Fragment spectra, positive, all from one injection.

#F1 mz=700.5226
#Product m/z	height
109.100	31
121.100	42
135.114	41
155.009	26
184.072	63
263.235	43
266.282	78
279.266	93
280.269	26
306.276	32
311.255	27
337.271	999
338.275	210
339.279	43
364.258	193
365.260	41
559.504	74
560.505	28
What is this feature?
Composition C39H75NO7P+; not identified further. (p = 0.98). tR 12.4 min.

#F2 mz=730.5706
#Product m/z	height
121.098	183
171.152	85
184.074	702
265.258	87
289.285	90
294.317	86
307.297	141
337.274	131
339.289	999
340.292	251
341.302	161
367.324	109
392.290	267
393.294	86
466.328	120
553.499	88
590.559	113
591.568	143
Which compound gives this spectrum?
Peaks explained: 591.568 C39H75O3+, 341.302 C21H41O3+, 339.289 C21H39O3+. Composition C41H81NO7P+; not identified further. (p = 0.97). tR 9.9 min.

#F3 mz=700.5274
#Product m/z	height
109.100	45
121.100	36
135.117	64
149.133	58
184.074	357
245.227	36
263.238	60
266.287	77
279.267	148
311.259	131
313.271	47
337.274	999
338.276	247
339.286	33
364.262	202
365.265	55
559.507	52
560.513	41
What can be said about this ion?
Composition C39H75NO7P+; not identified further. Likely class: Glycerophospholipids. (p = 1.00). tR 12.4 min.

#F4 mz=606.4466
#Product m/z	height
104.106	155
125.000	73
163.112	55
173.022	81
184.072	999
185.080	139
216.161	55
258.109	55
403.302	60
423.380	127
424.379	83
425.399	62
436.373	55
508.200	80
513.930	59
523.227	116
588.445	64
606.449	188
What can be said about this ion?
lysophosphatidylcholine; LPC 24:1; C32H64NO7P; [M+H]+. tR 8.9 min.

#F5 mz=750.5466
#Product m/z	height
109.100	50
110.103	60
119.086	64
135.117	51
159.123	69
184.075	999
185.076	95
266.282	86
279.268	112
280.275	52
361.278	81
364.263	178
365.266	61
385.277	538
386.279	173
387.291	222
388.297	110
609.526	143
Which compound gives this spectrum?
Composition C43H77NO7P+; not identified further. (p = 0.99). tR 12.3 min.

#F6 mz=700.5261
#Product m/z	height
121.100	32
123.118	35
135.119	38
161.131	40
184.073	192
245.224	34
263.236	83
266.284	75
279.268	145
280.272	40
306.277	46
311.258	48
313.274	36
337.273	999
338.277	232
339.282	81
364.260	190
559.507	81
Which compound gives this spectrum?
Composition C39H75NO7P+; not identified further. (p = 1.00). tR 12.4 min.

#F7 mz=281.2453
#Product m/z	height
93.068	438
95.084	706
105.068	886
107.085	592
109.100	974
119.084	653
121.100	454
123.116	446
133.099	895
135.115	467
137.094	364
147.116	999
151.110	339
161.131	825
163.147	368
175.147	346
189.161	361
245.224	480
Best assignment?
Composition C18H33O2+; not identified further. (p = 1.00). tR 8.6 min.

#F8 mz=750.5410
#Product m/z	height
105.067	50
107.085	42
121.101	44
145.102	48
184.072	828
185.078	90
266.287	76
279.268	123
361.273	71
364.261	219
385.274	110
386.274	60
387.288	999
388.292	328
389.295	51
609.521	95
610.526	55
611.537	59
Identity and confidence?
Fragment formulas: 387.288 C25H39O3+, 361.273 C23H37O3+, 279.268 C19H35O+. Composition C43H77NO7P+; not identified further. (p = 1.00). tR 12.4 min.

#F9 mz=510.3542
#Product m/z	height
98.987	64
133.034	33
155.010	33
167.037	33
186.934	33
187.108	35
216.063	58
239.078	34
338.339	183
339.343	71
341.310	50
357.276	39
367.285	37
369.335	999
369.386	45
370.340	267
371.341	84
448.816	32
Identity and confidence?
lysophosphatidylethanolamine; LPE 20:0; C25H52NO7P; [M+H]+. tR 7.7 min.

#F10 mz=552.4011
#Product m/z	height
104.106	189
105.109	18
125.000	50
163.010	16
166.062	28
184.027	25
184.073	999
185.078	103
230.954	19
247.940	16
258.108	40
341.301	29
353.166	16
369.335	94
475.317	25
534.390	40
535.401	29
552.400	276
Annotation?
Level 3: LPC 20:0 | C28H58NO7P | [M+H]+. tR 7.8 min.

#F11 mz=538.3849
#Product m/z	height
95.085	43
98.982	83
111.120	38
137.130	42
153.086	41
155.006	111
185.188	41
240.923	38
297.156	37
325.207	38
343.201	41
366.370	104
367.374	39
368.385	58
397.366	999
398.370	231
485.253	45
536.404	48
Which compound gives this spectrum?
Fragments: 397.366 C25H49O3+, 368.385 C24H50NO+, 366.370 C24H48NO+. Level 3: LPE 22:0 | C27H56NO7P | [M+H]+. tR 8.6 min.

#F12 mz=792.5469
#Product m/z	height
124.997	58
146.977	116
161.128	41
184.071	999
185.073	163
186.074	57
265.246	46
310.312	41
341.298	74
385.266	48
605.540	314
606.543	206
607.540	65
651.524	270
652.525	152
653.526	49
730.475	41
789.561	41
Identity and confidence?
Peaks explained: 730.475 C42H69NO7P+, 606.543 C38H72NO4+. Composition C45H79NO8P+; not identified further. (p = 0.97). tR 12.6 min.

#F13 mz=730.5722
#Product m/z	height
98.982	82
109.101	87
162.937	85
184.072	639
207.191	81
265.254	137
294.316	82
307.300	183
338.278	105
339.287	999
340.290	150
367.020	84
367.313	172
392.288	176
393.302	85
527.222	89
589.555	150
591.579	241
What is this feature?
Composition C41H81NO7P+; not identified further. (p = 0.98). tR 8.8 min.

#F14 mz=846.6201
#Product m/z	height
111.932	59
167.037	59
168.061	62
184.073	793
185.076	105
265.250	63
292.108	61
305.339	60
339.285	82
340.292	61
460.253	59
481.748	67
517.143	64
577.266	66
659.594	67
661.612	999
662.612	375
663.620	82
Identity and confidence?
Level 3: PS 40:1 | C46H88NO10P | [M+H]+. tR 8.8 min.

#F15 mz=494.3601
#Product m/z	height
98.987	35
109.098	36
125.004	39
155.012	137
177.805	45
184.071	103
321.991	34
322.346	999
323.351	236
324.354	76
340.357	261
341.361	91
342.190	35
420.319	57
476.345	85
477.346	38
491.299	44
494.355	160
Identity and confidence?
Level 3: C25H52NO6P | [M+H]+ | LPE O-20:1 or isomer. The chain is known only by its carbons and double bonds. tR 8.0 min.

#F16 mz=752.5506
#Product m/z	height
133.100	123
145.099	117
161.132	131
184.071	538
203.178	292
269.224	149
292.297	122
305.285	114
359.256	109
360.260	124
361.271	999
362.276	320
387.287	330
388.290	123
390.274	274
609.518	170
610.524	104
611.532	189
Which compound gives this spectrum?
Composition C43H79NO7P+; not identified further. (p = 0.92). tR 12.5 min.

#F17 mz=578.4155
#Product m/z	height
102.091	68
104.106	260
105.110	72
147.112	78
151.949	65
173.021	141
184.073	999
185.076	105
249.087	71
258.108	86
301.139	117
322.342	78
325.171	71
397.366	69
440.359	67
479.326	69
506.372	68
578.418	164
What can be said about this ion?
[M+H]+ of LPC 22:1, C30H60NO7P (rule-based lipid annotation). tR 8.0 min.

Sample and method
Organism or sample type: Homo sapiens
MS platform: maXis
Sample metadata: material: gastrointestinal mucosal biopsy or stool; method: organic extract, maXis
Title: Human dataset
Accession: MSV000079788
